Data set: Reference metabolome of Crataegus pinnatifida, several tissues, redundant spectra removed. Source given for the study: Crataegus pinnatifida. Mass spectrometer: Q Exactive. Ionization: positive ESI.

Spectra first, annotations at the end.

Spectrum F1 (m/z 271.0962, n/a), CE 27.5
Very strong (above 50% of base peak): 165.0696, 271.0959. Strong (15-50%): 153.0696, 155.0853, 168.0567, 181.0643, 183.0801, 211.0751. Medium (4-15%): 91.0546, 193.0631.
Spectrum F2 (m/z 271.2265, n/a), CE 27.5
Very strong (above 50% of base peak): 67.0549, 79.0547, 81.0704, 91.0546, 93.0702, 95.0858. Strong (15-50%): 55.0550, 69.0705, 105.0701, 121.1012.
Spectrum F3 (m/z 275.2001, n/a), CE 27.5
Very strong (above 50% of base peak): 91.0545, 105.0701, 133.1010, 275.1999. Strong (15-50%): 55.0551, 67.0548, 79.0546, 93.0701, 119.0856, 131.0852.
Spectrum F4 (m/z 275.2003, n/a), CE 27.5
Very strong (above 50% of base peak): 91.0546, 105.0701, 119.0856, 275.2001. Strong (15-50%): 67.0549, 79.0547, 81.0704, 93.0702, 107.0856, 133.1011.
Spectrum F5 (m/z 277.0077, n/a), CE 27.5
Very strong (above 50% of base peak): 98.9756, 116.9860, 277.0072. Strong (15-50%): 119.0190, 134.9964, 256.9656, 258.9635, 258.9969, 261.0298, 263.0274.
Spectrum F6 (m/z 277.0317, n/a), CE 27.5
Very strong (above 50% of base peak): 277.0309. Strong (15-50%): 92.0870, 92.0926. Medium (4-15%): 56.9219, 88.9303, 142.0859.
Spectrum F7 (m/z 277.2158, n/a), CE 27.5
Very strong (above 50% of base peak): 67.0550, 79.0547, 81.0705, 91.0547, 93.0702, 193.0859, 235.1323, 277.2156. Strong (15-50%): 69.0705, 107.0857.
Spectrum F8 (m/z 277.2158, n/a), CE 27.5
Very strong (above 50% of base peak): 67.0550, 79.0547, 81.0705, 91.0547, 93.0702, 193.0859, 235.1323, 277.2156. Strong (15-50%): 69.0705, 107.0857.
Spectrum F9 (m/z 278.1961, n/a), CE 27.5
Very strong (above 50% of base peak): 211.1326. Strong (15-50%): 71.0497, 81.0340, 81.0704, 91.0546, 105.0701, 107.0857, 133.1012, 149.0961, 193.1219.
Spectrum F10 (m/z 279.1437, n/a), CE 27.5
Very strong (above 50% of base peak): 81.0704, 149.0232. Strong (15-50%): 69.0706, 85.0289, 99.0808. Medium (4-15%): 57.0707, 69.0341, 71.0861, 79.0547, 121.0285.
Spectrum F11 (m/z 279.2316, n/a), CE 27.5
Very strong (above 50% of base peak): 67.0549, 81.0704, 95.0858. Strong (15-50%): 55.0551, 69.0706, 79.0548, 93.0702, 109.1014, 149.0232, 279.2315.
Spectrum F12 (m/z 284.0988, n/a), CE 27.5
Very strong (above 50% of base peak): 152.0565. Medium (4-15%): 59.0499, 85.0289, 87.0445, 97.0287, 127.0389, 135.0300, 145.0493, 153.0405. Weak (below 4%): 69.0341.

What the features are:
F1 (271.0962): Peaks explained: 211.0751 C14H11O2+, 165.0696 C13H9+, 153.0696 C12H9+. Likely formula C16H14O4 ([M+H]+, ion C16H15O4+). Estimated probability 0.88.
Candidates for C16H14O4 [M+H]+, with the chance of each: COc1cc(C=Cc2ccc(O)c(C=O)c2)ccc1O (9%) | COc1cc(C=Cc2ccc(O)cc2)cc(C=O)c1O (in silico) (4%) | other (87%)
F2 (271.2265): Composition C16H31O3+; not identified further.
F3 (275.2001): Composition C18H27O2+; not identified further.
F4 (275.2003): Main product ions: 133.1011 C10H13+, 119.0856 C9H11+, 105.0701 C8H9+, 91.0546 C7H7+. Composition C18H27O2+; not identified further. Likely class: Fatty Acyls. Estimated probability 1.00.
F5 (277.0077): Unassigned.
F6 (277.0317): No confident match or formula.
F7 (277.2158): Peaks explained: 93.0702 C7H9+, 81.0705 C6H9+, 79.0547 C6H7+. Composition C18H29O2+; not identified further. Estimated probability 1.00.
F8 (277.2158): Composition C18H29O2+; not identified further.
F9 (278.1961): Fragments: 211.1326 C12H19O3+, 193.1219 C12H17O2+, 91.0546 C7H7+. Likely formula C13H24O5 ([M+NH4]+, ion C13H28NO5+). Estimated probability 0.97.
F10 (279.1437): Likely formula C12H22O7 ([M+H]+, ion C12H23O7+). Likely class: Organooxygen compounds.
Candidates for C12H22O7 [M+H]+, with the chance of each: OCC1OC(OC2CCC(O)CC2)C(O)C(O)C1O (14%) | OCC1OC(OC2CCCCC2O)C(O)C(O)C1O (in silico) (9%) | other (77%)
F11 (279.2316): Composition C18H31O2+; not identified further. Estimated probability 1.00.
F12 (284.0988): Peaks explained: 153.0405 C5H5N4O2+, 152.0565 C5H6N5O+, 135.0300 C5H3N4O+, 97.0287 C5H5O2+, 87.0445 C4H7O2+, 85.0289 C4H5O2+. Likely formula C10H13N5O5 ([M+H]+, ion C10H14N5O5+). Likely class: Purine nucleosides. Estimated probability 0.97.
Candidates for C10H13N5O5 [M+H]+, with the chance of each: Guanosine, Nc1nc2c(ncn2C2OC(CO)C(O)C2O)c(=O)[nH]1 (42%) | other (58%)
